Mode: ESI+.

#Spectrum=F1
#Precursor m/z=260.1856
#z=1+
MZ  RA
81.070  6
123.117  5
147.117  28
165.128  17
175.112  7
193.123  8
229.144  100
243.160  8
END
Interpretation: Main product ions: 243.160 C13H23O4+, 229.144 C12H21O4+, 193.123 C12H17O2+, 175.112 C12H15O+, 165.128 C11H17O+, 147.117 C11H15+. Composition C13H26NO4+; not identified further. Confidence 1.00. RT = 8.7 min

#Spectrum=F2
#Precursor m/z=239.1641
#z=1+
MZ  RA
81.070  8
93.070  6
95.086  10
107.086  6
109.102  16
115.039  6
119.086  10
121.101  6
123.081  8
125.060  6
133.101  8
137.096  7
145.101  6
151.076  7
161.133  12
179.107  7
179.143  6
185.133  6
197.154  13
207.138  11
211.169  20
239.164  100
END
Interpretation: Assigned ions: 211.169 C13H23O2+, 197.154 C12H21O2+, 109.102 C8H13+. Composition C14H23O3+; not identified further. Confidence 1.00. RT = 8.7 min

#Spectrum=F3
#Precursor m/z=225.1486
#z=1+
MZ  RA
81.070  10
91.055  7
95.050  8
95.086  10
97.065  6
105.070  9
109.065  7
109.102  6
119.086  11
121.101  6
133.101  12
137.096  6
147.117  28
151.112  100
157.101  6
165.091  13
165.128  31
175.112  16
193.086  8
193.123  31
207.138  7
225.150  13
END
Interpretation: Fragment formulas: 193.123 C12H17O2+, 165.128 C11H17O+, 151.112 C10H15O+. Ion C13H21O3+, likely [M+H]+ of C13H20O3; structure open. Confidence 0.99. RT = 8.7 min

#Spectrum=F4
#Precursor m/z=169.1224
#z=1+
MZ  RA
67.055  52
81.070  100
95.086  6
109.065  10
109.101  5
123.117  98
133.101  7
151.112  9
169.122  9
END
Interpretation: Peaks explained: 123.117 C9H15+, 109.065 C7H9O+, 81.070 C6H9+, 67.055 C5H7+. Composition C10H17O2+; not identified further. Confidence 1.00. RT = 8.7 min

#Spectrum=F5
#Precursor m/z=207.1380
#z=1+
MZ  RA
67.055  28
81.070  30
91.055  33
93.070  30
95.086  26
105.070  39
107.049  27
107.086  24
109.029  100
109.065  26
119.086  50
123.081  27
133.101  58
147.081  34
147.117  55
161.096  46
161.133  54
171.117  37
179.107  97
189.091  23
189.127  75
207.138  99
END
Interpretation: Peaks explained: 189.127 C13H17O+, 179.107 C11H15O2+, 161.133 C12H17+, 147.117 C11H15+, 133.101 C10H13+, 109.029 C6H5O2+. Composition C13H19O2+; not identified further. Confidence 1.00. RT = 8.7 min

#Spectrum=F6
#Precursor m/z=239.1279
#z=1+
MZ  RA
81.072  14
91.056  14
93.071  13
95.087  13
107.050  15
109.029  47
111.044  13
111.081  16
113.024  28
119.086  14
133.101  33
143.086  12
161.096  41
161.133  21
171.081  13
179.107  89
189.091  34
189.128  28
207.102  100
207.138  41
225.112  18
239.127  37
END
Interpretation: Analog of Methyl jasmonate (CCC=CCC1C(=O)CCC1CC(=O)OC); mass difference +13.9793, +O -H2. Likely C13H18O4, observed as [M+H]+. Treat the relationship as a lead only. RT = 8.8 min

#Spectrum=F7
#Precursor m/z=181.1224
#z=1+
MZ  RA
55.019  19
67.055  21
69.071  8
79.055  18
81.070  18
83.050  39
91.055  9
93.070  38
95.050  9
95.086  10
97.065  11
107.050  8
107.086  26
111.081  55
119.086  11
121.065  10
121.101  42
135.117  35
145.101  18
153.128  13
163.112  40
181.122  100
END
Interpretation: Peaks explained: 163.112 C11H15O+, 135.117 C10H15+, 121.101 C9H13+, 111.081 C7H11O+, 93.070 C7H9+, 83.050 C5H7O+. Composition C11H17O2+; not identified further. Confidence 1.00. RT = 8.8 min

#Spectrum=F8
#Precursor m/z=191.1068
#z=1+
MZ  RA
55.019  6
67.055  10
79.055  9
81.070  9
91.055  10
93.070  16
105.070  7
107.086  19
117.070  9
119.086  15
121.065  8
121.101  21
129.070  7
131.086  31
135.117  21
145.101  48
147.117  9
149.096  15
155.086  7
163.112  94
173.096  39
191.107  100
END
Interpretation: Assigned ions: 173.096 C12H13O+, 163.112 C11H15O+, 145.101 C11H13+. Composition C12H15O2+; not identified further. Confidence 1.00. RT = 8.8 min

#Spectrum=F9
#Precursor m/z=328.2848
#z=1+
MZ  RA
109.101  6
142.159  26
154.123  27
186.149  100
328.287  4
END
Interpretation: Main product ions: 186.149 C10H20NO2+, 154.123 C9H16NO+, 142.159 C9H20N+, 109.101 C8H13+. Best ion formula, uncertain: C19H38NO3+. Confidence 0.88. RT = 8.9 min

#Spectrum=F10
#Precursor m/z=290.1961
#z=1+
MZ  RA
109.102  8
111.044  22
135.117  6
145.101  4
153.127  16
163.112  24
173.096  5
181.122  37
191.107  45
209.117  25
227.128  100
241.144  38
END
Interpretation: Peaks explained: 227.128 C12H19O4+, 191.107 C12H15O2+. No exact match. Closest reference: 4-Oxododecanedioic acid, O=C(O)CCCCCCCC(=O)CCC(=O)O ([M+NH4]+ 262.1649), shifted by +28.0313 (+C2H4). That gives C14H24O5 ([M+NH4]+). The formula is firmer than the structure. RT = 8.9 min

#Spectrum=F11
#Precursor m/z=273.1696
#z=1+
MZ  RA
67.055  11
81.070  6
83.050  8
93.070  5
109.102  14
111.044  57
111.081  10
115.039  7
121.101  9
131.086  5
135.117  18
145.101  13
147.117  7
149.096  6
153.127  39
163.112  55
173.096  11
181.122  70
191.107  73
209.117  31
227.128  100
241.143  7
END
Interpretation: Main product ions: 227.128 C12H19O4+, 191.107 C12H15O2+. Ion C14H25O5+, likely [M+H]+ of C14H24O5; structure open. Confidence 1.00. RT = 8.9 min

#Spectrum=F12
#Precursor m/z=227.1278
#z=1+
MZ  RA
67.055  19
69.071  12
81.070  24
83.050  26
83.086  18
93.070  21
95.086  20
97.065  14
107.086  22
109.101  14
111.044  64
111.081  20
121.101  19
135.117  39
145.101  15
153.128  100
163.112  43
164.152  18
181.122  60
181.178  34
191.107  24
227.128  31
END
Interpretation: Fragment formulas: 181.122 C11H17O2+, 163.112 C11H15O+, 153.128 C10H17O+, 111.044 C6H7O2+. Composition C12H19O4+; not identified further. Confidence 1.00. RT = 8.9 min

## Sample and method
Source given for the study: dissolved organic matter
Acquired on: Q Exactive Plus
Preparation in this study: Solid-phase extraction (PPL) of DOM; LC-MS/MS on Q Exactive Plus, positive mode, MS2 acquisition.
Study design: An interlaboratory study of dissolved organic matter (DOM) analysed by LC-MS/MS. Sample types appear to include a DOM extract (A), dilutions or mixtures with M (A5M, A15M, A45M), M alone, and a solid-phase extraction blank. Triplicate injections per sample.
This injection: material: dissolved organic matter, PPL extract
Dataset: NIOZ data for DOM interlaboratory study
Tags: NIOZ DOM interlaboratory study data
Repository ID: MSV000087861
